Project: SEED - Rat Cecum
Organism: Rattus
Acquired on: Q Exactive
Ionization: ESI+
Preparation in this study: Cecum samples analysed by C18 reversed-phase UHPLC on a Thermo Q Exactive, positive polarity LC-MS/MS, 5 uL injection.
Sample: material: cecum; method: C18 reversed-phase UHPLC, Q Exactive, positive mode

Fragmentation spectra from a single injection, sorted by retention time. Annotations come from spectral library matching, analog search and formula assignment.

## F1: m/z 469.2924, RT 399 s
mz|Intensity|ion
69.0702|70|C5H9+
83.0857|52|C6H11+
97.1013|71|C7H13+
98.9842|465|H4O4P+
155.0103|999|C3H8O5P+
173.0211|135|C3H10O6P+
229.0471|106|C6H14O7P+
-> [M+H]+ of LPG O-16:1, C22H45O8P.

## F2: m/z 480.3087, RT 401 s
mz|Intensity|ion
62.0605|140|C2H8NO+
69.0700|52|C5H9+
73.0287|42|C3H5O2+
308.2949|177|C20H38NO+ loss of C3H9O6P
339.2893|999|C21H39O3+ loss of C2H8NO4P
340.2938|147|
-> Lipid: LPE 18:1 (C23H46NO7P, [M+H]+). The chain is known only by its carbons and double bonds.

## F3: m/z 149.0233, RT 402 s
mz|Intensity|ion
65.0389|54|C5H5+ loss of C3O3
81.0700|22|
93.0335|38|C6H5O+ loss of C2O2
93.0698|44|
107.0855|31|
121.0284|224|C7H5O2+ loss of CO
121.1009|24|
149.0233|999|precursor
-> The ion is C8H5O3+.

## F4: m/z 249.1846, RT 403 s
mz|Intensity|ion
81.0702|192|C6H9+ loss of C10H16O2
93.0697|278|C7H9+ loss of C9H16O2
95.0857|273|C7H11+ loss of C9H14O2
107.0854|494|C8H11+ loss of C8H14O2
121.1013|345|C9H13+ loss of C7H12O2
133.1015|236|C10H13+ loss of C6H12O2
135.1167|853|C10H15+ loss of C6H10O2
189.1642|268|C14H21+ loss of C2H4O2
193.1228|180|C12H17O2+ loss of C4H8
249.1846|999|precursor
-> The ion is C16H25O2+.

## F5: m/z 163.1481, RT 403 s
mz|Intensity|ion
72.9375|128|
81.0699|450|C6H9+ loss of C6H10
93.0699|366|C7H9+ loss of C5H10
95.0856|397|C7H11+ loss of C5H8
105.0333|119|
107.0854|680|C8H11+ loss of C4H8
113.9636|246|
121.1011|425|C9H13+ loss of C3H6
135.1165|142|C10H15+ loss of C2H4
163.1481|999|precursor
-> The ion is C12H19+.

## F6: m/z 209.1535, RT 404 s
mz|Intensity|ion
81.0701|372|C6H9+ loss of C7H12O2
93.0698|255|C7H9+ loss of C6H12O2
95.0855|999|C7H11+ loss of C6H10O2
107.0855|459|C8H11+ loss of C5H10O2
109.1013|264|C8H13+ loss of C5H8O2
121.1009|173|C9H13+ loss of C4H8O2
149.1325|981|C11H17+ loss of C2H4O2
173.1327|170|C13H17+ loss of 2 H2O
191.1430|374|C13H19O+ loss of H2O
209.1541|453|precursor
-> The ion is C13H21O2+.

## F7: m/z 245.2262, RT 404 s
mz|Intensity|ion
81.0700|422|C6H9+ loss of C12H20
95.0856|560|C7H11+ loss of C11H18
109.1013|387|C8H13+ loss of C10H16
121.1012|491|C9H13+ loss of C9H16
135.1169|886|C10H15+ loss of C8H14
149.1325|753|C11H17+ loss of C7H12
163.1481|287|C12H19+ loss of C6H10
189.1639|267|C14H21+ loss of C4H8
227.1797|470|
245.2267|999|precursor
-> The ion is C18H29+.

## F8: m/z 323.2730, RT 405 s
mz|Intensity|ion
81.0699|57|C6H9+
95.0854|64|C7H11+
109.1012|73|C8H13+
135.1168|64|C10H15+ loss of C14H20
159.1168|69|C12H15+ loss of C12H20
187.1481|73|C14H19+ loss of C10H16
199.1478|61|C15H19+ loss of C9H16
213.1636|118|C16H21+ loss of C8H14
227.1793|96|C17H23+ loss of C7H12
323.2730|999|precursor
-> Tentative composition C24H35+.

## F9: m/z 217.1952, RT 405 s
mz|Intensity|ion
81.0700|180|C6H9+ loss of C10H16
93.0700|133|C7H9+ loss of C9H16
95.0855|155|C7H11+ loss of C9H14
107.0856|204|C8H11+ loss of C8H14
109.1012|219|C8H13+ loss of C8H12
121.1014|340|C9H13+ loss of C7H12
135.1169|238|C10H15+ loss of C6H10
147.1166|254|C11H15+ loss of C5H10
161.1328|248|C12H17+ loss of C4H8
217.1949|999|precursor
-> The ion is C16H25+.

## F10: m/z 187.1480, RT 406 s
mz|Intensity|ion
81.0704|41|C6H9+ loss of C8H10
88.0216|273|
105.0698|51|C8H9+ loss of C6H10
114.8497|42|
122.9647|55|
131.0857|223|C10H11+ loss of C4H8
133.1010|36|C10H13+ loss of C4H6
145.1013|402|C11H13+ loss of C3H6
159.1169|136|C12H15+ loss of C2H4
187.1483|999|precursor
-> The ion is C14H19+.

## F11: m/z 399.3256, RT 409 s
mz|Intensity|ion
81.0700|269|C6H9+
95.0856|316|C7H11+
109.1013|272|C8H13+
121.1012|221|C9H13+
135.1167|271|C10H15+
147.1168|196|C11H15+
149.1328|218|C11H17+
161.1326|216|C12H17+
215.1791|208|C16H23+ loss of C11H20O2
399.3256|999|precursor
-> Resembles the [M+H-2H2O]+ spectrum of ChenoDeoxyCholic acid (CC(CCC(=O)O)C1CCC2C3C(O)CC4CC(O)CCC4(C)C3CCC12C, m/z 357.2788); the precursor differs by +C3H6. (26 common, 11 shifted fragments) That gives C27H43O2+. Treat the relationship as a lead only.

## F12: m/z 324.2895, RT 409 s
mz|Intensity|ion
60.0448|47|C2H6NO+
81.0700|47|C6H9+
82.0653|62|
252.2686|104|C17H34N+ loss of C3H4O2
264.2684|999|C18H34N+ loss of C2H4O2
265.2729|111|
294.2791|43|C19H36NO+ loss of CH2O
306.2784|51|C20H36NO+ loss of H2O
-> C20H39NO3, seen as [M+H-H2O]+: Cer 18:1;O2/2:0.

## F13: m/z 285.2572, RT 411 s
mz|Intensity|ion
81.0703|196|C6H9+
95.0855|230|C7H11+ loss of C14H22
109.1016|182|C8H13+ loss of C13H20
135.1174|220|C10H15+ loss of C11H18
149.1331|180|C11H17+ loss of C10H16
161.1328|234|C12H17+ loss of C9H16
175.1488|197|C13H19+ loss of C8H14
189.1643|170|C14H21+ loss of C7H12
203.1798|194|C15H23+ loss of C6H10
285.2573|999|precursor
-> The ion is C21H33+.
Structure candidates, most likely first: 0.46 pregnanediol, CC(O)C1CCC2C3CCC4CC(O)CCC4(C)C3CCC12C as [M+H-2H2O]+; 0.04 5alpha-pregnene-3beta-ol, C=CC1CCC2C3CCC4CC(O)CCC4(C)C3CCC12C as [M+H-H2O]+; 0.50 none of these

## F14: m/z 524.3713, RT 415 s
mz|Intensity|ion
86.0965|139|C5H12N+
104.1071|753|C5H14NO+
129.8594|60|
184.0733|999|C5H15NO4P+
258.0822|66|
-> Level 3: LPC 18:0 | C26H54NO7P | [M+H]+.

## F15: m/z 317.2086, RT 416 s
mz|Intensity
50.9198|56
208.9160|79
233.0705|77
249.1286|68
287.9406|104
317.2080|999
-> Not annotated.

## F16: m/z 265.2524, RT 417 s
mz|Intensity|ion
55.0547|305|C4H7+
69.0701|552|C5H9+ loss of C13H24O
81.0700|486|C6H9+ loss of C12H24O
83.0856|561|C6H11+ loss of C12H22O
95.0855|608|C7H11+ loss of C11H22O
97.1011|506|C7H13+ loss of C11H20O
109.1012|355|C8H13+ loss of C10H20O
121.1015|265|C9H13+ loss of C9H20O
247.2417|367|C18H31+ loss of H2O
265.2523|999|precursor
-> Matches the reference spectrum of FA 18:1: C18H34O2, ion [M+H-H2O]+.

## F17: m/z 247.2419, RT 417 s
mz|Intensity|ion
81.0701|233|C6H9+ loss of C12H22
93.0700|274|C7H9+ loss of C11H22
95.0855|234|C7H11+ loss of C11H20
107.0854|276|C8H11+ loss of C10H20
109.1012|210|C8H13+ loss of C10H18
121.1012|519|C9H13+ loss of C9H18
135.1168|421|C10H15+ loss of C8H16
149.1323|327|C11H17+ loss of C7H14
163.1483|252|C12H19+ loss of C6H12
247.2418|999|precursor
-> The ion is C18H31+.

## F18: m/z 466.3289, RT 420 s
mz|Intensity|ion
84.0809|96|C5H10N+
126.0219|81|
294.3152|999|C20H40N+ loss of C3H9O6P
295.3182|136|
312.3257|413|C20H42NO+ loss of C3H7O5P
313.3288|65|
448.3186|140|C23H47NO5P+ loss of H2O
466.3286|174|precursor
-> C23H49NO6P+; most likely C23H48NO6P as [M+H]+. No structure assigned.
Structure candidates for C23H48NO6P [M+H]+, most likely first: 0.15 CCCCCCCCC=CCCCCCCCCNCCOP(=O)(O)OCC(O)CO (in silico); 0.85 none of these

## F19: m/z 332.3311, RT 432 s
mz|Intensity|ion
58.0656|125|C3H8N+
64.0859|57|
91.0543|588|C7H7+
123.0513|62|
195.9708|149|
221.2066|69|
240.2687|313|C16H34N+ loss of C7H8
332.3320|999|precursor
-> Benzyl-dimethyl-tetradecylammonium, CCCCCCCCCCCCCC[N+](C)(C)Cc1ccccc1 or a close isomer (C23H42N, [M]+).
Structure candidates for C23H42N [M]+, most likely first: 0.96 Benzyl-dimethyl-tetradecylammonium, CCCCCCCCCCCCCC[N+](C)(C)Cc1ccccc1; 0.04 none of these

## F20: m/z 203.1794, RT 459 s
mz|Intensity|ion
95.0856|258|C7H11+ loss of C8H12
105.0700|178|C8H9+ loss of C7H14
109.1013|183|C8H13+ loss of C7H10
111.9682|122|
119.0857|300|C9H11+ loss of C6H12
121.1012|103|C9H13+ loss of C6H10
133.1012|505|C10H13+ loss of C5H10
147.1166|346|C11H15+ loss of C4H8
161.1327|237|C12H17+ loss of C3H6
203.1795|999|precursor
-> The ion is C15H23+.

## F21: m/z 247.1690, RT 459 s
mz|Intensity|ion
133.1010|108|C10H13+ loss of C6H10O2
145.1011|92|C11H13+ loss of C5H10O2
201.1635|999|C15H21+ loss of CH2O2
202.1667|70|
247.1701|195|precursor
-> The ion is C16H23O2+.

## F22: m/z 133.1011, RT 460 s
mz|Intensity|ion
59.9023|27|
85.8728|32|
89.0019|215|
90.0008|54|
91.0541|160|C7H7+ loss of C3H6
98.0072|73|
105.0699|385|C8H9+ loss of C2H4
117.9594|40|
131.0856|56|
133.1011|999|precursor
-> The ion is C10H13+.

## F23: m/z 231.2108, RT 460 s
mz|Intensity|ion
95.0853|115|C7H11+ loss of C10H16
105.0696|124|C8H9+ loss of C9H18
107.0855|125|C8H11+ loss of C9H16
121.1014|145|C9H13+ loss of C8H14
123.1167|142|C9H15+ loss of C8H12
135.1171|158|C10H15+ loss of C7H12
149.1334|133|C11H17+ loss of C6H10
161.1326|284|C12H17+ loss of C5H10
175.1482|305|C13H19+ loss of C4H8
231.2105|999|precursor
-> The ion is C17H27+.

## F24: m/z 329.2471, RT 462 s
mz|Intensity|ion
81.0700|147|C6H9+
93.0699|124|C7H9+
95.0855|126|C7H11+
109.1012|106|C8H13+
119.0852|121|C9H11+
121.1014|125|C9H13+
131.0854|117|C10H11+ loss of C12H22O2
135.1167|125|C10H15+ loss of C12H18O2
175.1479|107|C13H19+ loss of C9H14O2
329.2469|999|precursor
-> The ion is C22H33O2+. Likely class: Fatty Acyls.

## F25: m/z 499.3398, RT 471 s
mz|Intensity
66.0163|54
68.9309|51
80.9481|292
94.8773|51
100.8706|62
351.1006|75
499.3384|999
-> Not annotated.

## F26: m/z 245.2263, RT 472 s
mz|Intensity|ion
81.0700|200|C6H9+ loss of C12H20
95.0854|205|C7H11+ loss of C11H18
107.0856|166|C8H11+ loss of C10H18
119.0854|212|C9H11+ loss of C9H18
121.1012|189|C9H13+ loss of C9H16
133.1011|287|C10H13+ loss of C8H16
147.1168|316|C11H15+ loss of C7H14
161.1325|255|C12H17+ loss of C6H12
175.1480|172|C13H19+ loss of C5H10
245.2263|999|precursor
-> The ion is C18H29+.

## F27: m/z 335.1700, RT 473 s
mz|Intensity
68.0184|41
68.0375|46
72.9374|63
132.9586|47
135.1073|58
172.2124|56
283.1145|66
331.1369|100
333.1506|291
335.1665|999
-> Unassigned.

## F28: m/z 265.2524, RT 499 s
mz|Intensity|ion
67.0546|272|C5H7+ loss of C13H26O
69.0702|550|C5H9+ loss of C13H24O
81.0700|494|C6H9+ loss of C12H24O
83.0858|441|C6H11+ loss of C12H22O
95.0856|524|C7H11+ loss of C11H22O
97.1011|409|C7H13+ loss of C11H20O
109.1014|317|C8H13+ loss of C10H20O
135.1171|354|C10H15+ loss of C8H18O
247.2421|264|C18H31+ loss of H2O
265.2527|999|precursor
-> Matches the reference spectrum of FA 18:1: C18H34O2, ion [M+H-H2O]+.

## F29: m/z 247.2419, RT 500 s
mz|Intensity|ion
67.0546|188|C5H7+ loss of C13H24
81.0701|281|C6H9+ loss of C12H22
93.0698|281|C7H9+ loss of C11H22
95.0855|328|C7H11+ loss of C11H20
107.0856|293|C8H11+ loss of C10H20
121.1012|406|C9H13+ loss of C9H18
135.1167|384|C10H15+ loss of C8H16
149.1325|289|C11H17+ loss of C7H14
191.1792|172|C14H23+ loss of C4H8
247.2421|999|precursor
-> The ion is C18H31+.

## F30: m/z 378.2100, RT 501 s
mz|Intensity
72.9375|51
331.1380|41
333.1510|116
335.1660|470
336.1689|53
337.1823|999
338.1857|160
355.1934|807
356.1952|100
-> Unknown.

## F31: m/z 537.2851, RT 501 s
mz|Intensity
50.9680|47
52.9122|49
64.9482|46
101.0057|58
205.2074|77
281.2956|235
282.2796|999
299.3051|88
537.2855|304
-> No confident match or formula.

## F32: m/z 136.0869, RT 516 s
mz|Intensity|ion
68.0497|31|C4H6N+ loss of C3H4N2
70.9420|57|
94.0651|48|C6H8N+ loss of CH2N2
95.0602|152|C5H7N2+ loss of C2H3N
95.0853|25|
96.0682|58|
109.0761|441|C6H9N2+ loss of HCN
111.9684|31|
119.0606|36|C7H7N2+ loss of NH3
136.0867|999|precursor
-> The ion is C7H10N3+.

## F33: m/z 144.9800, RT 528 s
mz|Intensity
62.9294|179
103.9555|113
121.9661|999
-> No confident match or formula.

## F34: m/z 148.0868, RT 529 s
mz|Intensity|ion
64.9276|13|
66.0339|18|C4H4N+ loss of C4H6N2
80.0496|15|C5H6N+ loss of C3H4N2
107.0602|56|C6H7N2+ loss of C2H3N
108.0561|19|C5H6N3+ loss of C3H4
121.0284|23|
121.0759|48|C7H9N2+ loss of HCN
123.9642|26|
124.9688|14|
148.0867|999|precursor
-> The ion is C8H10N3+.

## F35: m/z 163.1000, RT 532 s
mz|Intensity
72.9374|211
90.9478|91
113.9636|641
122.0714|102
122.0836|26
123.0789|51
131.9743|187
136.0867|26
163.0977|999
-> Unassigned.

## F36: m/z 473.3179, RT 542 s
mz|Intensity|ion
57.0704|47|C4H9+
249.0673|245|C13H14O3P+
305.1300|404|C17H22O3P+ loss of C12H24
361.1932|999|C21H30O3P+ loss of C8H16
362.1972|158|
417.2574|304|
-> C29H46O3P+; most likely C29H45O3P as [M+H]+. No structure assigned.
Structure candidates for C29H45O3P [M+H]+, most likely first: 0.25 CC(C)(C)c1ccc(OP(C)(=O)Oc2ccc(C(C)(C)C)cc2C(C)(C)C)c(C(C)(C)C)c1; 0.14 bis(2,4-ditert-butylphenyl) methyl phosphite, COP(Oc1ccc(C(C)(C)C)cc1C(C)(C)C)Oc1ccc(C(C)(C)C)cc1C(C)(C)C; 0.11 Cc1cc(C(C)(C)C)c(OP(O)Oc2ccc(C(C)(C)C)cc2C(C)(C)C)c(C(C)(C)C)c1; 0.50 none of these

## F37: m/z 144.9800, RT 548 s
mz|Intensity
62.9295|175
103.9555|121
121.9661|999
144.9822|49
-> Not annotated.

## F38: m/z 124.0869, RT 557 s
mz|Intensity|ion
82.0651|6|C5H8N+ loss of CH2N2
83.0605|59|C4H7N2+ loss of C2H3N
84.0445|38|
84.0556|14|C3H6N3+ loss of C3H4
107.0603|33|C6H7N2+ loss of NH3
124.0869|999|precursor
-> The ion is C6H10N3+.
